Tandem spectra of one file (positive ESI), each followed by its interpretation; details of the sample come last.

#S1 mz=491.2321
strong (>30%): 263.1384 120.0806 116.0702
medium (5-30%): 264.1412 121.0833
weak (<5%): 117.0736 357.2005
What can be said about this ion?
Ion formula C24H35N4O5S+; adduct and structure open. Likely class: Polypeptides. (p = 0.99). tR 2.1 min.
Assigned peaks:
116.0702 = C5H10NO2+
263.1384 = C14H19N2O3+

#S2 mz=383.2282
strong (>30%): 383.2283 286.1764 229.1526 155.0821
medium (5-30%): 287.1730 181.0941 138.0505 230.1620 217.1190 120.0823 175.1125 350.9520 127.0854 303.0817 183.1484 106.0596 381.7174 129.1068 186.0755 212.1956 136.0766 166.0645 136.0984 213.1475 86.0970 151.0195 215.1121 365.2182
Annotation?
Ion C18H31N4O5+, likely [M+H]+ of C18H30N4O5; structure open. Likely class: Polypeptides. (p = 0.99). tR 2.1 min.
Possible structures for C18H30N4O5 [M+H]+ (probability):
CCC(C)C(NC(=O)C1CCCN1C(=O)CNC(=O)C1CCCN1)C(=O)O (in silico) 9%
CC(C)CC(NC(=O)C1CCCN1C(=O)CNC(=O)C1CCCN1)C(=O)O (in silico) 8%
other 83%
Assigned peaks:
86.0970 = C5H12N+
127.0854 = C6H11N2O+
136.0984 = C8H12N2+•
155.0821 = C7H11N2O2+
166.0645 = C12H8N+
175.1125 = C12H15O+
183.1484 = C10H19N2O+
186.0755 = C8H12NO4+
213.1475 = C12H21O3+
215.1121 = C8H15N4O3+
217.1190 = C9H17N2O4+
229.1526 = C11H21N2O3+
286.1764 = C13H24N3O4+ loss of C5H7NO
287.1730 = C17H23N2O2+ loss of CH8N2O3
365.2182 = C18H29N4O4+ loss of H2O
383.2283 = C18H31N4O5+ precursor

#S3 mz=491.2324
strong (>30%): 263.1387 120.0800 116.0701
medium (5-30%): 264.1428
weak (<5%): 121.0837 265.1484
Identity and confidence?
Ion formula C24H35N4O5S+; adduct and structure open. Likely class: Polypeptides. (p = 0.99). tR 2.1 min.
Assigned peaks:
116.0701 = C5H10NO2+
263.1387 = C14H19N2O3+

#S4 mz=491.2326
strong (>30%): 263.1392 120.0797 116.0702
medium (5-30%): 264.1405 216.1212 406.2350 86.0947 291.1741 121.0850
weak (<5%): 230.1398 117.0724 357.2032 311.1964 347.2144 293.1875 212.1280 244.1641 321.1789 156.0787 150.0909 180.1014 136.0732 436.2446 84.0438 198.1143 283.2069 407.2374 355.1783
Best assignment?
Ion C24H35N4O5S+, likely [M+H]+ of C24H34N4O5S; structure open. Likely class: Polypeptides. (p = 0.93). tR 2.2 min.
Possible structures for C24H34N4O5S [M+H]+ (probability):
CSCCC(NC(=O)C1CCCN1)C(=O)NC(Cc1ccccc1)C(=O)N1CCCC1C(=O)O (in silico) 15%
other 85%
Assigned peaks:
116.0702 = C5H10NO2+
263.1392 = C14H19N2O3+
311.1964 = C16H27N2O4+
357.2032 = C22H29O4+

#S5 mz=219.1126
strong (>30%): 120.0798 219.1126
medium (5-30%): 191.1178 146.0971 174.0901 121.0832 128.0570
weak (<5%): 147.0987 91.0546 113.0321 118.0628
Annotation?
Ion formula C12H15N2O2+; adduct and structure open. Likely class: Carboxylic acids and derivatives. (p = 1.00). tR 2.3 min.
Assigned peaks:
146.0971 = C10H12N+ loss of C2H3NO2
174.0901 = C11H12NO+ loss of CH3NO
191.1178 = C11H15N2O+ loss of CO
219.1126 = C12H15N2O2+ precursor

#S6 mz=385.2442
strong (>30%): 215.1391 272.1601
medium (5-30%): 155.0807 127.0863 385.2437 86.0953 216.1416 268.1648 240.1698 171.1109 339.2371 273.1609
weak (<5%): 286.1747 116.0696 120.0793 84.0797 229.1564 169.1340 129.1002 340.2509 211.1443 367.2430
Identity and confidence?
Ion C18H33N4O5+, likely [M+H]+ of C18H32N4O5; structure open. Likely class: Polypeptides. (p = 0.97). tR 2.3 min.
Possible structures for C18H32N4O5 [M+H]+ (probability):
CCC(C)C(N)C(=O)NCC(=O)N1CCCC1C(=O)NC(C(=O)O)C(C)C (in silico) 11%
CC(C)CC(N)C(=O)NCC(=O)N1CCCC1C(=O)NC(C(=O)O)C(C)C (in silico) 11%
other 78%
Assigned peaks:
86.0953 = C5H12N+
127.0863 = C6H11N2O+
155.0807 = C7H11N2O2+
215.1391 = C10H19N2O3+
240.1698 = C12H22N3O2+
268.1648 = C13H22N3O3+
272.1601 = C12H22N3O4+
286.1747 = C13H24N3O4+ loss of C5H9NO
339.2371 = C17H31N4O3+ loss of CH2O2
385.2437 = C18H33N4O5+ precursor

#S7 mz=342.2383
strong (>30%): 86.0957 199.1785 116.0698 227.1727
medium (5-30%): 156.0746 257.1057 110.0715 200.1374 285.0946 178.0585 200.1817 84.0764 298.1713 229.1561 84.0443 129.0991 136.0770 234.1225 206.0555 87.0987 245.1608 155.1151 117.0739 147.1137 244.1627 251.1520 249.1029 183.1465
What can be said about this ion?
Ion C17H32N3O4+, likely [M+H]+ of C17H31N3O4; structure open. (p = 0.92). tR 2.3 min.
Possible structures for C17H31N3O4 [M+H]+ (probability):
Ile-Ile-Pro, CCC(C)C(N)C(=O)NC(C(=O)N1CCCC1C(=O)O)C(C)CC 6%
Ile-Leu-Pro, CCC(C)C(N)C(=O)NC(CC(C)C)C(=O)N1CCCC1C(=O)O 4%
other 90%
Assigned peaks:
84.0443 = C4H6NO+
86.0957 = C5H12N+
110.0715 = C5H8N3+
116.0698 = C5H10NO2+
199.1785 = C11H23N2O+
200.1374 = C9H18N3O2+
229.1561 = C14H19N3+•

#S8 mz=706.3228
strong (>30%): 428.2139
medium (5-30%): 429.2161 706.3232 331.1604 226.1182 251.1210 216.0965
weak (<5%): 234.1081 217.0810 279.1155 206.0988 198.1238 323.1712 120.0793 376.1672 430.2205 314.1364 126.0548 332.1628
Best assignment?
Ion C32H48N7O9S+, likely [M+H]+ of C32H47N7O9S; structure open. Likely class: Polypeptides. (p = 0.95). tR 2.3 min.
Possible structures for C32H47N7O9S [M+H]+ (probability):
CSCCC(N)C(=O)NC(Cc1ccccc1)C(=O)N1CCCC1C(=O)N1CCCC1C(=O)NC(CCC(N)=O)C(=O)NC(CO)C(=O)O (in silico) 19%
other 81%
Assigned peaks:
216.0965 = C8H14N3O4+
226.1182 = C10H16N3O3+
251.1210 = C13H19N2OS+
331.1604 = C13H23N4O6+
706.3232 = C32H48N7O9S+ precursor

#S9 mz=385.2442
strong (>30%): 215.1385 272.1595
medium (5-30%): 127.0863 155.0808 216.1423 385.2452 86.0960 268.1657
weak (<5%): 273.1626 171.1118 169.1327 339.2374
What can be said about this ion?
Ion C18H33N4O5+, likely [M+H]+ of C18H32N4O5; structure open. Likely class: Polypeptides. (p = 0.99). tR 2.3 min.
Possible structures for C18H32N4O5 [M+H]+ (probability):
CCC(C)C(N)C(=O)NCC(=O)N1CCCC1C(=O)NC(C(=O)O)C(C)C (in silico) 11%
CC(C)CC(N)C(=O)NCC(=O)N1CCCC1C(=O)NC(C(=O)O)C(C)C (in silico) 11%
other 78%
Assigned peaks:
86.0960 = C5H12N+
127.0863 = C6H11N2O+
155.0808 = C7H11N2O2+
171.1118 = C8H15N2O2+
215.1385 = C10H19N2O3+
268.1657 = C13H22N3O3+
272.1595 = C12H22N3O4+
385.2452 = C18H33N4O5+ precursor

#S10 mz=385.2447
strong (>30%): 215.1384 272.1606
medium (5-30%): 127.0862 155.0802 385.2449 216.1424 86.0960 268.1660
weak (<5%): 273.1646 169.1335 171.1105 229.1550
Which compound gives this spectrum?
Ion C18H33N4O5+, likely [M+H]+ of C18H32N4O5; structure open. Likely class: Polypeptides. (p = 0.99). tR 2.3 min.
Possible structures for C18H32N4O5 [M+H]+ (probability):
CCC(C)C(N)C(=O)NCC(=O)N1CCCC1C(=O)NC(C(=O)O)C(C)C (in silico) 11%
CC(C)CC(N)C(=O)NCC(=O)N1CCCC1C(=O)NC(C(=O)O)C(C)C (in silico) 11%
other 78%
Assigned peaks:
86.0960 = C5H12N+
127.0862 = C6H11N2O+
155.0802 = C7H11N2O2+
215.1384 = C10H19N2O3+
272.1606 = C12H22N3O4+
385.2449 = C18H33N4O5+ precursor

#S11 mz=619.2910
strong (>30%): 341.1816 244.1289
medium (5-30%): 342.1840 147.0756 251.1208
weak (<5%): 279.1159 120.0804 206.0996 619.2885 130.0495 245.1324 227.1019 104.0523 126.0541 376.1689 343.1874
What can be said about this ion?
Ion C29H43N6O7S+, likely [M+H]+ of C29H42N6O7S; structure open. Likely class: Polypeptides. (p = 0.97). tR 2.4 min.
Possible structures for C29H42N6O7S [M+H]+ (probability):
CSCCC(N)C(=O)NC(Cc1ccccc1)C(=O)N1CCCC1C(=O)N1CCCC1C(=O)NC(CCC(N)=O)C(=O)O (in silico) 22%
other 78%
Assigned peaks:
147.0756 = C5H11N2O3+
206.0996 = C12H16NS+
244.1289 = C10H18N3O4+
251.1208 = C13H19N2OS+
341.1816 = C15H25N4O5+
619.2885 = C29H43N6O7S+ precursor

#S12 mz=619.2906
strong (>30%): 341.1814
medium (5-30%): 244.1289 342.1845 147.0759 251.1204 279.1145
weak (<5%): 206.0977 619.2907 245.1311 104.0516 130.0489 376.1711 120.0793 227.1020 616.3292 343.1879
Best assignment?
Ion C29H43N6O7S+, likely [M+H]+ of C29H42N6O7S; structure open. Likely class: Polypeptides. (p = 0.96). tR 2.4 min.
Possible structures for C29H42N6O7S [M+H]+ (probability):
CSCCC(N)C(=O)NC(Cc1ccccc1)C(=O)N1CCCC1C(=O)N1CCCC1C(=O)NC(CCC(N)=O)C(=O)O (in silico) 22%
other 78%
Assigned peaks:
147.0759 = C5H11N2O3+
206.0977 = C12H16NS+
244.1289 = C10H18N3O4+
251.1204 = C13H19N2OS+
341.1814 = C15H25N4O5+
619.2907 = C29H43N6O7S+ precursor

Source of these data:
Species named by the depositors: Homo sapiens
MS platform: maXis
Study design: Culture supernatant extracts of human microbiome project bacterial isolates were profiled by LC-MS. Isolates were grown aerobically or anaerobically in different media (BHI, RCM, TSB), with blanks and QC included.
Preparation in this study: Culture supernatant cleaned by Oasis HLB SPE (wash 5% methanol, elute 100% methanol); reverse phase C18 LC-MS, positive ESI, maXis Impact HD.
Setting: anaerobic
Material: culture supernatant
Extract: SPE, 100% methanol elution
Strain: Porphyromonas sp. KLE1280
Method: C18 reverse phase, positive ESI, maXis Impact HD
Medium: tryptic soy broth
Project: HMP cultures full set
